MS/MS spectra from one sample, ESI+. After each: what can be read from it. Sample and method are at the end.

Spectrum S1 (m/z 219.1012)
> 219.1011 <100.0> [precursor]
> 189.0907 <68.3> [C12H13O2+ loss of CH2O]
> 201.0907 <26.5> [C13H13O2+ loss of H2O]
> 159.0801 <24.5> [C11H11O+ loss of C2H4O2]
> 174.0672 <21.3> [C11H10O2+•]
> 131.0853 <15.3> [C10H11+ loss of C3H4O3]
> 157.0645 <10.5> [C11H9O+ loss of C2H6O2]
> 187.0750 <10.0> [C12H11O2+ loss of CH4O]
> 141.0696 <8.2> [C11H9+ loss of C2H6O3]
> 175.0749 <7.5> [C11H11O2+ loss of C2H4O]
> 169.0643 <6.7> [C12H9O+ loss of CH6O2]
> 191.1063 <6.6> [C12H15O2+ loss of CO]
> 129.0696 <6.0> [C10H9+ loss of C3H6O3]
> 190.0941 <5.6>
> 186.0672 <5.5>
> 158.0723 <3.4>
> 144.0566 <2.6>
> 170.0722 <2.5>
> 202.0940 <2.4>
> 137.0595 <2.3>
Assignment: The ion is C13H15O3+. Estimated probability 1.00. Eluted at 181 s.

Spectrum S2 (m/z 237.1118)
> 219.1011 <100.0> [C13H15O3+ loss of H2O]
> 187.0751 <54.3> [C12H11O2+ loss of CH6O2]
> 159.0801 <43.8> [C11H11O+ loss of C2H6O3]
> 237.1103 <43.5> [precursor]
> 207.1012 <19.8> [C12H15O3+ loss of CH2O]
> 131.0853 <19.5> [C10H11+]
> 175.0751 <13.4> [C11H11O2+ loss of C2H6O2]
> 144.0569 <8.4>
> 205.0856 <7.6> [C12H13O3+ loss of CH4O]
> 220.1047 <7.0>
> 177.0908 <6.5> [C11H13O2+ loss of C2H4O2]
> 109.0646 <6.2> [C7H9O+]
> 189.0907 <6.1> [C12H13O2+ loss of CH4O2]
> 192.0777 <5.8>
> 145.0648 <4.9> [C10H9O+ loss of C3H8O3]
> 219.1361 <4.6>
> 99.0439 <4.4> [C5H7O2+]
> 129.0696 <4.4> [C10H9+]
> 188.0786 <4.2>
> 95.0490 <3.9>
> 141.0697 <3.8>
> 191.0701 <3.7>
> 157.0644 <3.5>
> 147.0801 <3.3>
> 149.0958 <3.2>
> 169.0760 <3.2>
> 191.1064 <3.1>
> 193.0851 <3.0>
Assignment: Ion C13H17O4+, likely [M+H]+ of C13H16O4; structure open. Estimated probability 0.81. Eluted at 182 s.

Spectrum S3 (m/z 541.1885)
> 541.1885 <100.0> [precursor]
> 329.0838 <12.0> [C12H18NaO9+]
> 479.1882 <10.3> [C22H32NaO10+ loss of CH2O3]
> 481.1678 <5.5> [C21H30NaO11+ loss of C2H4O2]
> 234.0859 <4.9> [C11H15NaO4+•]
> 397.1462 <4.4> [C17H26NaO9+]
> 235.0935 <3.7> [C11H16NaO4+]
> 185.0418 <3.3> [C6H10NaO5+]
> 205.0469 <2.7> [C9H10NaO4+]
> 267.0830 <2.4> [C11H16NaO6+]
> 217.0831 <2.2> [C11H14NaO3+]
> 523.1775 <1.5> [C23H32NaO12+ loss of H2O]
> 480.1914 <1.3>
> 439.1560 <1.2> [C19H28NaO10+]
> 297.1110 <1.0> [C18H17O4+]
> 181.0493 <1.0> [C9H9O4+]
> 151.0388 <1.0> [C8H7O3+]
> 311.0732 <0.9> [C12H16NaO8+]
> 330.0879 <0.9>
> 269.0626 <0.9> [C10H14NaO7+]
> 219.1011 <0.8> [C13H15O3+]
> 169.0471 <0.7> [C6H10NaO4+]
> 523.2687 <0.7>
> 482.1696 <0.6>
> 227.0522 <0.6> [C8H12NaO6+]
> 398.1503 <0.5>
Assignment: Ion C23H34NaO13+, likely [M+Na]+ of C23H34O13; structure open. Likely class: Saccharolipids. Estimated probability 0.96. Eluted at 183 s.

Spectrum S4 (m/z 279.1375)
> 279.1375 <100.0> [precursor]
> 225.0905 <47.0> [C15H13O2+ loss of C4H6]
> 211.0749 <46.1> [C14H11O2+ loss of C5H8]
> 237.0904 <44.6> [C16H13O2+ loss of C3H6]
> 199.0750 <7.8> [C13H11O2+ loss of C6H8]
> 107.0489 <7.0> [C7H7O+]
> 131.0489 <6.2> [C9H7O+]
> 117.0697 <5.8> [C9H9+]
> 135.0802 <5.6> [C9H11O+]
> 223.0750 <5.5> [C15H11O2+ loss of C4H8]
> 238.0950 <4.8>
> 132.0569 <3.9>
> 251.1060 <3.6> [C17H15O2+ loss of C2H4]
> 145.0645 <3.6> [C10H9O+]
> 261.1269 <3.6> [C19H17O+ loss of H2O]
> 226.0937 <3.5>
> 123.0438 <3.5> [C7H7O2+]
> 212.0783 <3.4>
> 129.0696 <2.7> [C10H9+]
> 133.0646 <2.7> [C9H9O+]
> 116.0618 <2.7>
> 109.0283 <2.3> [C6H5O2+]
> 170.1086 <1.9>
> 115.0538 <1.8>
> 79.0541 <1.8>
> 81.0698 <1.8>
> 135.0438 <1.8>
> 213.0905 <1.6>
> 146.0725 <1.5>
> 156.0931 <1.4>
> 219.0799 <1.4>
> 158.1089 <1.4>
Assignment: The ion is C19H19O2+. Estimated probability 0.99. Eluted at 183 s.

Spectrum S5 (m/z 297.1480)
> 211.0750 <100.0> [C14H11O2+ loss of C5H10O]
> 279.1373 <95.6> [C19H19O2+ loss of H2O]
> 225.0905 <45.6> [C15H13O2+ loss of C4H8O]
> 237.0905 <37.2> [C16H13O2+ loss of C3H8O]
> 131.0489 <34.6> [C9H7O+]
> 241.0854 <23.0> [C15H13O3+ loss of C4H8]
> 107.0489 <20.4> [C7H7O+]
> 199.0750 <16.6> [C13H11O2+ loss of C6H10O]
> 132.0570 <15.5> [C9H8O+•]
> 161.0958 <12.8> [C11H13O+]
> 133.0647 <11.0> [C9H9O+]
> 280.1407 <9.9>
> 213.0906 <9.3> [C14H13O2+ loss of C5H8O]
> 297.1443 <9.3>
> 212.0784 <7.7>
> 223.0750 <7.4> [C15H11O2+ loss of C4H10O]
> 123.0438 <6.4> [C7H7O2+]
> 162.1036 <5.4>
> 117.0697 <5.3> [C9H9+]
> 253.1219 <5.3> [C17H17O2+ loss of C2H4O]
> 147.0801 <4.8> [C10H11O+]
> 238.0948 <4.7>
> 145.0645 <4.6> [C10H9O+]
> 185.0958 <3.9>
> 226.0940 <3.8>
> 81.0698 <3.8>
> 251.1065 <3.6>
> 171.0799 <3.4>
> 129.0696 <3.1>
> 143.0853 <3.1>
Assignment: The ion is C19H21O3+. Estimated probability 1.00. Eluted at 183 s.

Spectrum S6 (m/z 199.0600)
> 140.0466 <100.0> [C7H8O3+•]
> 125.0023 <39.4>
> 155.0700 <34.7> [C8H11O3+ loss of CO2]
> 95.0490 <26.1> [C6H7O+]
> 158.0026 <23.2>
> 123.0438 <21.4> [C7H7O2+ loss of C2H4O3]
> 176.0131 <21.3>
> 91.0541 <19.0> [C7H7+]
> 106.9918 <11.8>
> 146.9610 <10.5>
> 128.9506 <9.8>
> 181.0857 <9.1>
> 153.0907 <8.0>
> 181.0494 <7.2> [C9H9O4+ loss of H2O]
> 158.9611 <5.6>
> 93.0698 <4.4> [C7H9+]
> 135.0802 <4.3>
> 97.0075 <3.9>
> 176.9706 <3.7>
> 74.0963 <3.6>
> 148.0182 <3.5>
> 139.0752 <3.5>
> 153.9555 <3.4>
> 141.0497 <3.3>
> 163.0750 <3.2>
> 135.9453 <3.1>
> 97.0646 <3.0>
Assignment: Ion C9H11O5+, likely [M+H]+ of C9H10O5; structure open. Likely class: Benzene and substituted derivatives. Estimated probability 1.00. Eluted at 184 s.
Ranked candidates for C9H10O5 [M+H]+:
- Syringic acid, COc1cc(C(=O)O)cc(OC)c1O 0.30
- 3-Hydroxy-4,5-dimethoxybenzoic acid, COc1cc(C(=O)O)cc(O)c1OC 0.24
- something else 0.46

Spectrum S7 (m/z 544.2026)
> 181.0492 <100.0> [C9H9O4+]
> 167.0700 <52.1> [C9H11O3+]
> 199.0597 <8.4> [C9H11O5+]
> 325.0910 <7.7> [C15H17O8+]
> 343.1019 <5.0> [C15H19O9+]
> 182.0527 <4.9>
> 155.0699 <4.3> [C8H11O3+]
Assignment: Ion C24H34NO13+, likely [M+NH4]+ of C24H30O13; structure open. Likely class: Tannins. Estimated probability 1.00. Eluted at 185 s.
Ranked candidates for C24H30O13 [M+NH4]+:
- COc1cc(C(=O)OCC2OC(Oc3c(OC)cc(CO)cc3OC)C(O)C(O)C2O)cc(OC)c1O (in silico) 0.18
- COc1cc(COC2OC(COC(=O)c3cc(OC)c(O)c(OC)c3)C(O)C(O)C2O)cc(OC)c1O (in silico) 0.03
- something else 0.79

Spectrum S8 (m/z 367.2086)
> 367.2091 <100.0> [precursor]
> 309.1661 <9.0> [C15H26NaO5+ loss of C3H6O]
> 349.1991 <5.5> [C18H30NaO5+ loss of H2O]
> 349.1607 <4.8>
> 99.0440 <2.3> [C5H7O2+]
> 326.1378 <2.0>
> 251.1251 <1.7> [C12H20NaO4+]
> 207.0997 <1.4> [C10H16NaO3+]
> 109.0648 <1.4> [C7H9O+]
> 95.0490 <1.1> [C6H7O+]
> 107.0851 <1.1> [C8H11+]
> 123.0803 <1.1> [C8H11O+]
> 139.0749 <1.1> [C8H11O2+]
> 309.1306 <1.0> [C14H22NaO6+ loss of C4H10]
> 291.1552 <1.0>
> 190.0607 <1.0>
> 125.0958 <0.9> [C8H13O+]
> 127.0749 <0.8> [C7H11O2+]
> 350.2025 <0.8>
> 331.1899 <0.8>
> 310.1705 <0.8>
> 93.0698 <0.8> [C7H9+]
> 273.0899 <0.8>
> 167.0683 <0.8> [C7H12NaO3+]
> 135.0801 <0.8> [C9H11O+]
> 153.0905 <0.7> [C9H13O2+]
> 165.0903 <0.7> [C10H13O2+]
> 267.1567 <0.7> [C13H24NaO4+]
> 99.0803 <0.7> [C6H11O+]
> 183.1004 <0.7> [C10H15O3+]
> 125.0589 <0.7> [C7H9O2+]
> 235.0938 <0.7> [C11H16NaO4+]
> 71.0491 <0.7> [C4H7O+]
> 95.0854 <0.7> [C7H11+]
> 137.0960 <0.7> [C9H13O+]
> 69.0336 <0.7> [C4H5O+]
Assignment: Ion C18H32NaO6+, likely [M+Na]+ of C18H32O6; structure open. Estimated probability 0.91. Eluted at 185 s.

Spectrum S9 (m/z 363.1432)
> 167.0701 <100.0> [C9H11O3+]
> 318.1092 <13.7> [C17H18O6+•]
> 363.1398 <7.3> [precursor]
> 168.0733 <5.4>
> 313.1066 <4.4> [C18H17O5+ loss of CH6O2]
> 345.1318 <3.9>
> 191.0699 <3.4>
> 301.1063 <3.2>
Assignment: The ion is C19H23O7+. Estimated probability 0.99. Eluted at 189 s.

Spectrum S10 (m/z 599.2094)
> 205.0469 <100.0> [C9H10NaO4+]
> 599.2090 <64.0> [precursor]
> 249.1120 <5.3> [C14H17O4+]
> 206.0503 <5.1>
> 219.0626 <3.5>
Assignment: Ion C29H36NaO12+, likely [M+Na]+ of C29H36O12; structure open. Estimated probability 0.99. Eluted at 190 s.

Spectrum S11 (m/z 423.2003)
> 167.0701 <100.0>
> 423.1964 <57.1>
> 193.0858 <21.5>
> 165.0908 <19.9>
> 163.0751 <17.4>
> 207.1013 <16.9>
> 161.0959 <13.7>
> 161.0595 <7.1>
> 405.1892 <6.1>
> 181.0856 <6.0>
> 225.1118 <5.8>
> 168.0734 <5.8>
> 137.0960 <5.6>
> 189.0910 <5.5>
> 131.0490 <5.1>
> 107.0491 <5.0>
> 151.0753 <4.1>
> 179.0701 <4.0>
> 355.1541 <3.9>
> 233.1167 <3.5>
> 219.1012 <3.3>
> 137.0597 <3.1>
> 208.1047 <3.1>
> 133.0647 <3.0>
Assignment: Unassigned. Eluted at 191 s.

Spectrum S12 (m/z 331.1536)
> 277.1218 <100.0> [C19H17O2+ loss of 3 H2O]
> 151.0751 <94.3> [C9H11O2+]
> 211.0750 <60.6> [C14H11O2+]
> 237.0906 <58.7> [C16H13O2+ loss of C3H10O3]
> 137.0596 <53.7> [C8H9O2+]
> 253.0855 <41.2> [C16H13O3+ loss of C3H10O2]
> 249.0905 <39.8> [C17H13O2+ loss of C2H10O3]
> 287.1274 <39.7> [C17H19O4+ loss of C2H4O]
> 259.1113 <37.6> [C19H15O+ loss of H8O4]
> 253.1217 <34.0> [C17H17O2+ loss of C2H6O3]
> 255.1011 <33.6> [C16H15O3+ loss of C3H8O2]
> 189.0907 <31.8> [C12H13O2+]
> 227.1062 <29.2> [C15H15O2+]
> 284.1355 <28.0>
> 295.1319 <24.9> [C19H19O3+ loss of 2 H2O]
> 163.0751 <21.3> [C10H11O2+]
> 149.0594 <21.1> [C9H9O2+]
> 225.0905 <20.3> [C15H13O2+]
> 285.1113 <19.0> [C17H17O4+ loss of C2H6O]
> 249.1267 <19.0> [C18H17O+ loss of CH6O4]
> 313.1425 <18.0> [C19H21O4+ loss of H2O]
> 251.1062 <16.9> [C17H15O2+ loss of C2H8O3]
> 221.0956 <16.9> [C16H13O+]
> 223.0751 <15.8>
> 235.0753 <15.8> [C16H11O2+ loss of C3H12O3]
> 195.0802 <14.0> [C14H11O+]
> 231.1165 <13.5> [C18H15+]
> 151.0391 <11.2> [C8H7O3+]
> 212.0789 <11.1>
> 157.0645 <10.7> [C11H9O+]
> 262.0985 <10.6> [C18H14O2+•]
> 278.1254 <10.3>
> 161.0594 <8.8> [C10H9O2+]
> 236.0821 <8.5>
> 331.1538 <8.5> [precursor]
> 209.0955 <8.1> [C15H13O+]
Assignment: The ion is C19H23O5+. Estimated probability 1.00. Eluted at 192 s.

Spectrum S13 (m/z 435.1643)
> 167.0700 <100.0> [C9H11O3+]
> 181.0493 <81.4> [C9H9O4+]
> 233.0804 <66.6> [C13H13O4+]
> 417.1536 <55.5> [C22H25O8+ loss of H2O]
> 107.0490 <13.2> [C7H7O+]
> 221.0804 <13.0> [C12H13O4+]
> 263.0911 <11.7> [C14H15O5+]
> 205.0856 <8.9> [C12H13O3+]
> 235.0960 <8.6> [C13H15O4+]
> 251.0905 <8.4> [C13H15O5+]
> 187.0751 <8.2> [C12H11O2+]
> 418.1568 <7.7>
> 201.0544 <7.6> [C12H9O3+]
> 387.1436 <7.6> [C21H23O7+ loss of CH4O2]
> 399.1431 <5.8> [C22H23O7+ loss of 2 H2O]
> 168.0733 <5.7>
> 218.0569 <5.3>
> 173.0596 <5.2> [C11H9O2+]
> 189.0543 <5.2> [C11H9O3+]
> 234.0839 <5.2>
> 367.1165 <5.1> [C21H19O6+ loss of CH8O3]
> 245.0804 <5.0> [C14H13O4+]
> 182.0527 <4.7>
> 145.0645 <4.4> [C10H9O+]
> 355.1169 <4.2> [C20H19O6+ loss of C2H8O3]
> 161.0594 <4.0>
> 219.1007 <3.8>
> 219.0645 <3.5>
> 203.0700 <3.2>
> 195.0647 <3.1>
> 231.0648 <3.0>
Assignment: Ion C22H27O9+, likely [M+H]+ of C22H26O9; structure open. Likely class: Furanoid lignans. Estimated probability 1.00. Eluted at 192 s.
Ranked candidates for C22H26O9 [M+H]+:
- Ciwujiatone, COc1cc(C(=O)C2COC(c3cc(OC)c(O)c(OC)c3)C2CO)cc(OC)c1O 0.45
- COc1cc(C2OCC3C2COC3(O)c2cc(OC)c(O)c(OC)c2)cc(OC)c1O (in silico) 0.03
- something else 0.52

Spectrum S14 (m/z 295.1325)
> 277.1218 <100.0> [C19H17O2+ loss of H2O]
> 211.0750 <40.7> [C14H11O2+ loss of C5H8O]
> 295.1309 <35.4> [precursor]
> 253.0853 <26.8> [C16H13O3+ loss of C3H6]
> 237.0905 <25.1> [C16H13O2+ loss of C3H6O]
> 249.0904 <21.9> [C17H13O2+ loss of C2H6O]
> 259.1114 <21.0> [C19H15O+ loss of 2 H2O]
> 278.1252 <12.7>
> 235.0750 <11.4> [C16H11O2+ loss of C3H8O]
> 249.1267 <9.1> [C18H17O+ loss of CH2O2]
> 251.1062 <8.5> [C17H15O2+ loss of C2H4O]
> 199.0752 <8.1> [C13H11O2+ loss of C6H8O]
> 231.1164 <7.6> [C18H15+ loss of CH2O2 + H2O]
> 262.0984 <6.8>
> 213.0907 <4.7> [C14H13O2+ loss of C5H6O]
> 225.0906 <4.6> [C15H13O2+ loss of C4H6O]
> 253.1215 <4.4> [C17H17O2+ loss of C2H2O]
> 236.0818 <4.4>
> 223.0752 <3.6>
> 212.0784 <3.3>
> 221.0956 <3.3>
> 254.0887 <3.2>
> 231.0809 <3.1>
Assignment: The ion is C19H19O3+. Estimated probability 1.00. Eluted at 193 s.

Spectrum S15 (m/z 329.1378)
> 283.1324 <100.0> [C18H19O3+ loss of CH2O2]
> 265.1219 <24.8> [C18H17O2+ loss of CH2O2 + H2O]
> 211.0750 <13.6> [C14H11O2+]
> 284.1357 <10.1>
> 247.1113 <5.2> [C18H15O+ loss of CH6O4]
> 239.1063 <4.2> [C16H15O2+ loss of C3H6O3]
> 237.1270 <4.0>
> 199.0751 <3.2>
Assignment: The ion is C19H21O5+. Estimated probability 1.00. Eluted at 193 s.

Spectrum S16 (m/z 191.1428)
> 133.1010 <100.0> [C10H13+ loss of C3H6O]
> 191.1427 <31.4> [precursor]
> 137.0959 <18.3> [C9H13O+ loss of C4H6]
> 173.1322 <16.0> [C13H17+ loss of H2O]
> 149.1322 <14.6> [C11H17+ loss of C2H2O]
> 107.0854 <13.0> [C8H11+ loss of C5H8O]
> 121.1010 <8.5> [C9H13+ loss of C4H6O]
> 135.0802 <6.8> [C9H11O+ loss of C4H8]
> 109.1010 <6.3> [C8H13+ loss of C5H6O]
> 134.1043 <6.1>
> 131.0854 <5.9> [C10H11+ loss of C3H8O]
> 69.0335 <5.1> [C4H5O+]
> 81.0698 <3.6>
> 145.1009 <3.6>
> 167.9768 <3.4>
> 147.1165 <3.3>
> 105.0698 <3.2>
> 149.0959 <3.2>
Assignment: The ion is C13H19O+. Estimated probability 1.00. Eluted at 194 s.

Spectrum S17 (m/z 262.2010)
> 227.1638 <100.0> [C13H23O3+ loss of H2O + NH3]
> 127.1116 <66.7> [C8H15O+]
> 209.1534 <56.5> [C13H21O2+ loss of 2 H2O + NH3]
> 109.1011 <44.5> [C8H13+]
> 151.1115 <20.7> [C10H15O+]
> 191.1428 <15.1> [C13H19O+ loss of H9NO3]
> 123.0802 <13.1> [C8H11O+]
> 71.0491 <11.2> [C4H7O+]
> 228.1673 <8.5>
> 169.1222 <8.4> [C10H17O2+ loss of C3H11NO2]
> 99.0439 <7.2> [C5H7O2+]
> 133.1010 <6.2> [C10H13+]
> 173.1322 <6.2> [C13H17+ loss of H11NO4]
> 127.0752 <6.2> [C7H11O2+]
> 149.1322 <6.2> [C11H17+]
> 99.0803 <6.0> [C6H11O+]
> 167.1429 <5.5> [C11H19O+ loss of C2H9NO3]
> 210.1565 <5.3>
> 85.0647 <4.9> [C5H9O+]
> 121.1009 <3.9>
> 128.1151 <3.2>
> 125.0958 <3.0>
Assignment: Ion C13H28NO4+, likely [M+NH4]+ of C13H24O4; structure open. Estimated probability 0.99. Eluted at 195 s.
Ranked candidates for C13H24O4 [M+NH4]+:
- CC(=O)CCC(O)C1(C)CCC(C(C)(C)O)O1 0.11
- something else 0.89

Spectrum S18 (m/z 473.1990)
> 473.1982 <100.0> [precursor]
> 311.1460 <40.6> [C14H24NaO6+]
> 203.0524 <9.7> [C6H12NaO6+]
> 249.1457 <8.1> [C13H22NaO3+]
> 312.1492 <3.8>
> 293.1359 <3.3> [C14H22NaO5+]
> 411.1979 <2.8> [C19H32NaO8+ loss of CH2O3]
> 137.0594 <1.4>
Assignment: Ion C20H34NaO11+, likely [M+Na]+ of C20H34O11; structure open. Estimated probability 0.99. Eluted at 195 s.
Ranked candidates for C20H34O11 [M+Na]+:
- CC(CC=CCC(C)C(CC(=O)O)OC1OC(CO)C(O)C(O)C1O)C(O)CC(=O)O 0.10
- something else 0.90

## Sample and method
Acquired on: Q Exactive
This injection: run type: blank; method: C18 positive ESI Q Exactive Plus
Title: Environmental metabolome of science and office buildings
Tags: built environment
MassIVE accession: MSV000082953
